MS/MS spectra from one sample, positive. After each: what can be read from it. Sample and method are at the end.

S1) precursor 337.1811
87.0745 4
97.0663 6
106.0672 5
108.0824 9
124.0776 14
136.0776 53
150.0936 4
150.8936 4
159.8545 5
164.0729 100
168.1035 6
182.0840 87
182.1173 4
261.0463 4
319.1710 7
Unassigned. It comes off at 4.5 min.

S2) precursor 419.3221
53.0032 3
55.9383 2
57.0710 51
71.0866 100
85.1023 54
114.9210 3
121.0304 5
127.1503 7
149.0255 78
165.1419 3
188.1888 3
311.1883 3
No annotation. It comes off at 4.5 min.

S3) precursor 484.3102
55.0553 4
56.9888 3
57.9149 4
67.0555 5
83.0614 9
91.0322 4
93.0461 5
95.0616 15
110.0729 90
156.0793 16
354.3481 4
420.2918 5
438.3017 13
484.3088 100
Unknown. It comes off at 4.5 min.

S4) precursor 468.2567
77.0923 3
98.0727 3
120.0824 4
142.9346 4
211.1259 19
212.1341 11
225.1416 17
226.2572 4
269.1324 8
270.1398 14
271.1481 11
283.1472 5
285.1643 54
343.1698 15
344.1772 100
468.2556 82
Unassigned. It comes off at 4.5 min.

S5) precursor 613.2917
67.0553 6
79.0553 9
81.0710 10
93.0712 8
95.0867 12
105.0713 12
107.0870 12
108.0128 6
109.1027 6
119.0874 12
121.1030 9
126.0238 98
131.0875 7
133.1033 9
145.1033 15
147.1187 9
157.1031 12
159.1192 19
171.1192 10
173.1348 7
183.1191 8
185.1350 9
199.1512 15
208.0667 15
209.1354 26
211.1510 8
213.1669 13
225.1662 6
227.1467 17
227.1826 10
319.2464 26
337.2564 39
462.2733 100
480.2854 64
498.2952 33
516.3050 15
No confident match or formula. It comes off at 4.5 min.

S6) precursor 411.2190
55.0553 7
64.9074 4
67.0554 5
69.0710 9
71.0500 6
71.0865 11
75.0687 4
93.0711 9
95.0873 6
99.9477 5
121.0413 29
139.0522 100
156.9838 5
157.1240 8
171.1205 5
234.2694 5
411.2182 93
No annotation. It comes off at 4.5 min.

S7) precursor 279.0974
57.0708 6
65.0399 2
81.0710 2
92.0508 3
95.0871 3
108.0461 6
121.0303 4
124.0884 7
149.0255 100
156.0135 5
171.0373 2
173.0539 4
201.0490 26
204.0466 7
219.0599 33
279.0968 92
No confident match or formula. It comes off at 4.6 min.

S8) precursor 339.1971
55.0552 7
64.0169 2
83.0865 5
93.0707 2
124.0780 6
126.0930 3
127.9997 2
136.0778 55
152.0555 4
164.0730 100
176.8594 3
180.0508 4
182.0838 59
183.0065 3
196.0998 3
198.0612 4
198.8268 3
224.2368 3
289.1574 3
Unknown. It comes off at 4.6 min.

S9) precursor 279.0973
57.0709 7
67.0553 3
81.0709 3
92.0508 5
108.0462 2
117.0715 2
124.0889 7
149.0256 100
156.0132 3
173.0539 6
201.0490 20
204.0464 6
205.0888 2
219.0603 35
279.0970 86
Unassigned. It comes off at 4.6 min.

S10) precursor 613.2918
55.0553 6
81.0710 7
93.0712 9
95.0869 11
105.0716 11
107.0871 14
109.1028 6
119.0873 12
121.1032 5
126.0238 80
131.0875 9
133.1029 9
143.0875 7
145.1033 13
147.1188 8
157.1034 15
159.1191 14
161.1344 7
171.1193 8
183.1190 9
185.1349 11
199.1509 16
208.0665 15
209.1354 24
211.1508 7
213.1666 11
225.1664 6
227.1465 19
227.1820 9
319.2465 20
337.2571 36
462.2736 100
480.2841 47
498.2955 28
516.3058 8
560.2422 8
Not annotated. It comes off at 4.6 min.

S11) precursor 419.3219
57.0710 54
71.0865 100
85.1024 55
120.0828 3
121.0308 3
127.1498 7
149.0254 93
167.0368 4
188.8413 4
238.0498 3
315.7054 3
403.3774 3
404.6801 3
No annotation. It comes off at 4.7 min.

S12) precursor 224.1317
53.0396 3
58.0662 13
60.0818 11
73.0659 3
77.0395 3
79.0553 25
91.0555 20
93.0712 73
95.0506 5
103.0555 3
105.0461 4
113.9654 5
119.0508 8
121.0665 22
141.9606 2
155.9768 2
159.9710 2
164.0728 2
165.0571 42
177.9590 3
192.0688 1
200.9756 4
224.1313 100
Unassigned. It comes off at 4.7 min.

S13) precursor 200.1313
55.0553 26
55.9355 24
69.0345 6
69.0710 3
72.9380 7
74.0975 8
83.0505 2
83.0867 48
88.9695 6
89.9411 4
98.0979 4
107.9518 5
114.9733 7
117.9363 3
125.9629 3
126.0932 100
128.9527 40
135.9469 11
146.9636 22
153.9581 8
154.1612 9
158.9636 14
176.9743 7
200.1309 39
Unassigned. It comes off at 4.7 min.

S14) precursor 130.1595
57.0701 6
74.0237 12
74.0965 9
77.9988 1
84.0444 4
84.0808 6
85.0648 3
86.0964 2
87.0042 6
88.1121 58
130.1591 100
Ion formula C8H20N+; adduct and structure open. Class: Organonitrogen compounds. (p = 1.00). It comes off at 4.7 min.
Assigned peaks: 57.0701 C4H9+ loss of C4H11N | 74.0965 C4H12N+ loss of C4H8 | 88.1121 C5H14N+ loss of C3H6 | 130.1591 C8H20N+ precursor

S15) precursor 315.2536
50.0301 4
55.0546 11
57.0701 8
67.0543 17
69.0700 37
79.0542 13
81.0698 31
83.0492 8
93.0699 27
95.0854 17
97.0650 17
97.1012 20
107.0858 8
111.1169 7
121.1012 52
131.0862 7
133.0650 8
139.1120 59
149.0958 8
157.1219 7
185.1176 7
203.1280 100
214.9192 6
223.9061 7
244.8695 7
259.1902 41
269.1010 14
Level 2: Dibutyl sebacate | C18H34O4 | [M+H]+ | CCCCOC(=O)CCCCCCCCC(=O)OCCCC. It comes off at 4.8 min.
Assigned peaks: 55.0546 C4H7+ | 57.0701 C4H9+ from *CCCC | 67.0543 C5H7+ | 69.0700 C5H9+ | 79.0542 C6H7+ | 81.0698 C6H9+ | 83.0492 C5H7O+ | 93.0699 C7H9+ | 95.0854 C7H11+ | 97.0650 C6H9O+ | 97.1012 C7H13+ | 107.0858 C8H11+ | 111.1169 C8H15+ | 121.1012 C9H13+ | 131.0862 C10H11+ | 139.1120 C9H15O+ | 149.0958 C10H13O+ | 157.1219 C9H17O2+ from *CCCCC(=O)OCCCC | 185.1176 C10H17O3+ | 203.1280 C10H19O4+ | 259.1902 C14H27O4+ from *OC(=O)CCCCCCCCC(=O)OCCCC

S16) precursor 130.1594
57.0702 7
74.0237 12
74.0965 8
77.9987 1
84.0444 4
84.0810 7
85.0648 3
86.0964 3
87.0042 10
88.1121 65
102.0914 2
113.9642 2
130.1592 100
Ion formula C8H20N+; adduct and structure open. (p = 1.00). It comes off at 4.8 min.
Assigned peaks: 57.0702 C4H9+ loss of C4H11N | 74.0965 C4H12N+ loss of C4H8 | 86.0964 C5H12N+ loss of C3H8 | 88.1121 C5H14N+ loss of C3H6 | 130.1592 C8H20N+ precursor

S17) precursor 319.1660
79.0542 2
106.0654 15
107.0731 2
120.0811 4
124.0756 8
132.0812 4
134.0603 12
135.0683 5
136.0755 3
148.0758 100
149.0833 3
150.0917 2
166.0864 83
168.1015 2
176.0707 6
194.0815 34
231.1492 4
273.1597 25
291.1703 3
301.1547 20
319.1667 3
Ion formula C17H23N2O4+; adduct and structure open. (p = 0.99). It comes off at 4.8 min.
Assigned peaks: 106.0654 C7H8N+ | 124.0756 C7H10NO+ | 132.0812 C9H10N+ | 134.0603 C8H8NO+ | 148.0758 C9H10NO+ | 166.0864 C9H12NO2+ | 176.0707 C10H10NO2+ | 194.0815 C10H12NO3+ | 273.1597 C16H21N2O2+ loss of CH2O2 | 301.1547 C17H21N2O3+ loss of H2O | 319.1667 C17H23N2O4+ precursor

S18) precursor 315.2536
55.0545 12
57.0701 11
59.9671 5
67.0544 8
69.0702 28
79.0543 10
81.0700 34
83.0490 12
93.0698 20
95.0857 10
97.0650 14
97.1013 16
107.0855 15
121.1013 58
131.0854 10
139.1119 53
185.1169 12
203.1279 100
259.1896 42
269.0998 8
[M+H]+ of Dibutyl sebacate (C18H34O4); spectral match. CCCCOC(=O)CCCCCCCCC(=O)OCCCC. Belongs to Lipids and lipid-like molecules > Fatty Acyls. It comes off at 4.8 min.
Assigned peaks: 55.0545 C4H7+ | 57.0701 C4H9+ from *CCCC | 67.0544 C5H7+ | 69.0702 C5H9+ | 79.0543 C6H7+ | 81.0700 C6H9+ | 83.0490 C5H7O+ | 93.0698 C7H9+ | 95.0857 C7H11+ | 97.0650 C6H9O+ | 97.1013 C7H13+ | 107.0855 C8H11+ | 121.1013 C9H13+ | 131.0854 C10H11+ | 139.1119 C9H15O+ | 185.1169 C10H17O3+ | 203.1279 C10H19O4+ | 259.1896 C14H27O4+ from *OC(=O)CCCCCCCCC(=O)OCCCC

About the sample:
Sample origin: Mus musculus
Instrument: Q Exactive
Study: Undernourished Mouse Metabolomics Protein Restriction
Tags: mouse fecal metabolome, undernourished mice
